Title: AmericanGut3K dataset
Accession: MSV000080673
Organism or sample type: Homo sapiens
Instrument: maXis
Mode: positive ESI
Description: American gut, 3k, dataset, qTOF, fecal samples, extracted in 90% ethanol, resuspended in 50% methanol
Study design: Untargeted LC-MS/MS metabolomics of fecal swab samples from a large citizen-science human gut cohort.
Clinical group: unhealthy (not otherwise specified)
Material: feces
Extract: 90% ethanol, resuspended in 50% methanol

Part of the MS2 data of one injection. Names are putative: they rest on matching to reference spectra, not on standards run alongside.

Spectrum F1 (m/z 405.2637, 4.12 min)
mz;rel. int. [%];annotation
195.1186;13;
197.1333;19;C15H17+
305.2271;23;C23H29+
323.2370;34;C23H31O+ loss of CH6O4
351.2309;100;C24H31O2+ loss of 3 H2O
352.2352;15;
369.2426;83;C24H33O3+ loss of 2 H2O
370.2447;16;
387.2523;84;C24H35O4+ loss of H2O
388.2584;19;
-> Tentative: 3a-7,12-diketo-cholanic-acid (C24H36O5, [M+H]+), CC(CCC(=O)O)C1CCC2C3C(=O)CC4CC(O)CCC4(C)C3CC(=O)C12C, or a close isomer.

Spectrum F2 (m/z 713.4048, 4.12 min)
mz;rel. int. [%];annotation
147.0800;16;C10H11O+
159.1154;8;
267.1729;10;C19H23O+
269.1866;7;
293.1915;15;
311.2015;27;C21H27O2+
339.1964;89;C22H27O3+
340.1967;19;
357.2072;100;C22H29O4+
358.2066;24;
-> Composition C44H57O8+; not identified further. Class: Steroids and steroid derivatives.

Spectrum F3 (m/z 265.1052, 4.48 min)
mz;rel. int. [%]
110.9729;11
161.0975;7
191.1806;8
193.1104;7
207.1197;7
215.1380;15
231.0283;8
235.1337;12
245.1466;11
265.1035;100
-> Unknown.

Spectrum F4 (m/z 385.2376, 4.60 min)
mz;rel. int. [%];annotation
121.0650;23;C8H9O+
135.0809;18;C9H11O+
147.0814;20;
173.0965;17;C12H13O+
321.2212;25;C23H29O+ loss of CH2O2 + H2O
331.2056;14;C24H27O+ loss of 3 H2O
349.2167;30;C24H29O2+ loss of 2 H2O
367.2271;100;C24H31O3+ loss of H2O
368.2306;25;
385.2377;10;C24H33O4+ (precursor)
-> Composition C24H33O4+; not identified further.

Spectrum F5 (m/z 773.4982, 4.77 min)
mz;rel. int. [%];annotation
323.2382;11;C23H31O+
324.2384;3;
333.2219;3;
351.2312;7;C24H31O2+
352.2352;3;
369.2425;35;C24H33O3+
370.2466;9;
387.2533;100;C24H35O4+
388.2582;28;
389.2610;6;
-> Composition C48H69O8+; not identified further. Class: Steroids and steroid derivatives.

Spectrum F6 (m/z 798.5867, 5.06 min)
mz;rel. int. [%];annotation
309.2574;30;C23H33+
310.2601;10;
337.2543;9;
355.2656;25;
373.2749;39;C24H37O3+
374.2802;11;
391.2859;52;
392.2885;17;
408.3121;34;C24H42NO4+
413.2667;100;C26H37O4+
-> Composition C48H80NO8+; not identified further. This ion alone may not settle the call.

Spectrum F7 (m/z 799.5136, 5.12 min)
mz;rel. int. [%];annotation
371.2575;4;
372.2622;3;
373.2727;2;
391.2820;3;
406.2946;7;
407.2997;2;
411.2503;100;
412.2538;27;
413.2640;14;C24H38NaO4+
799.5095;7;C48H72NaO8+ (precursor)
-> Composition C48H72NaO8+; not identified further. Class: Steroids and steroid derivatives.

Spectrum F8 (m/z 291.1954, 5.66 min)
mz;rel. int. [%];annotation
95.0867;11;
151.1051;17;
175.1176;23;
203.1050;15;C13H15O2+ loss of C5H12O
219.1462;13;
233.1382;14;
233.1565;22;
249.1834;100;C16H25O2+ loss of C2H2O
250.1848;14;
291.1963;43;C18H27O3+ (precursor)
-> Composition C18H27O3+; not identified further.
Structure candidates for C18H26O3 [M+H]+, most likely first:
Octinoxate, CCCCC(CC)COC(=O)C=Cc1ccc(OC)cc1 0.07
COc1cc(C)c(OC(C)=O)c2c1C(C)CCC2C(C)C 0.04
none of these 0.89

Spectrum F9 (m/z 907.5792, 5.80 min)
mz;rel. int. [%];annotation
282.2779;7;C18H36NO+
313.2732;37;C19H37O3+
314.2765;7;
349.2169;3;
393.2366;3;
436.2734;4;
454.2932;100;
455.2956;26;
456.2998;3;
907.5803;7;C42H89N2O14P2+ (precursor)
-> Composition C42H89N2O14P2+; not identified further. Class: Glycerophospholipids.

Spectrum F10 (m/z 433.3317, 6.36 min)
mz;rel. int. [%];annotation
147.1164;13;C11H15+
227.1969;9;
255.2112;61;C19H27+
256.2143;14;
273.2214;82;C19H29O+
274.2267;18;
357.2781;10;C24H37O2+ loss of C3H8O2
415.3225;34;C27H43O3+ loss of H2O
416.3252;17;
433.3312;100;C27H45O4+ (precursor)
-> C27H45O4+; most likely C27H44O4 as [M+H]+. No structure assigned.

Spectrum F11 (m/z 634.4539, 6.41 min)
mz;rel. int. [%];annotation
87.0457;9;
89.0603;29;C4H9O2+
121.0681;11;
133.0880;25;
247.2063;13;C17H27O+
291.2311;15;C19H31O2+
497.3122;8;
617.4257;26;C33H61O10+ loss of NH3
618.4317;9;
634.4519;100;C33H64NO10+ (precursor)
-> Composition C33H64NO10+; not identified further. Class: Phenol ethers.

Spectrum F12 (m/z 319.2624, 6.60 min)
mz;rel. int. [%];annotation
81.0665;13;
95.0886;12;
107.0853;12;C8H11+
113.0598;100;C6H9O2+
121.1002;20;C9H13+
161.1341;14;
171.1408;12;
243.2294;11;
245.2311;15;
319.2629;65;C21H35O2+ (precursor)
-> Composition C21H35O2+; not identified further.
Structure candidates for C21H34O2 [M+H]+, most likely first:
3alpha-hydroxy-5alpha-pregnan-20-one, CC(=O)C1CCC2C3CCC4CC(O)CCC4(C)C3CCC12C 0.33
CCOC(=O)C=C(CC=C(C)C)CCC=C(C)CCC=C(C)C 0.09
CC(=O)OC1CCC2C3CCC4CCCCC4(C)C3CCC12C 0.07
none of these 0.51

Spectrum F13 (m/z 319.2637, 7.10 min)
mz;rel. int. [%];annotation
82.0745;23;
85.0292;100;C4H5O2+
95.0883;21;
113.0595;38;C6H9O2+
123.1185;21;
133.1028;23;
163.1471;24;C12H19+
283.2385;28;
301.2515;31;C21H33O+ loss of H2O
319.2620;76;C21H35O2+ (precursor)
-> Composition C21H35O2+; not identified further.
Structure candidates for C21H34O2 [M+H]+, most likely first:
3alpha-hydroxy-5alpha-pregnan-20-one, CC(=O)C1CCC2C3CCC4CC(O)CCC4(C)C3CCC12C 0.25
5alpha-pregnan-20beta-ol-3-one, CC(O)C1CCC2C3CCC4CC(=O)CCC4(C)C3CCC12C 0.06
CC(=O)C1CCC2(C)C(CCC3C4CCC(O)C4(C)CCC32)C1 0.03
none of these 0.66

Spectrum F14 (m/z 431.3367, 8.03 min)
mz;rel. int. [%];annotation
109.0980;4;
117.0032;6;
147.0456;5;
147.0610;4;
311.2955;100;C20H39O2+
312.3006;16;
313.3001;8;
399.7166;4;
429.2818;11;
429.3113;7;
-> Composition C24H47O6+; not identified further.
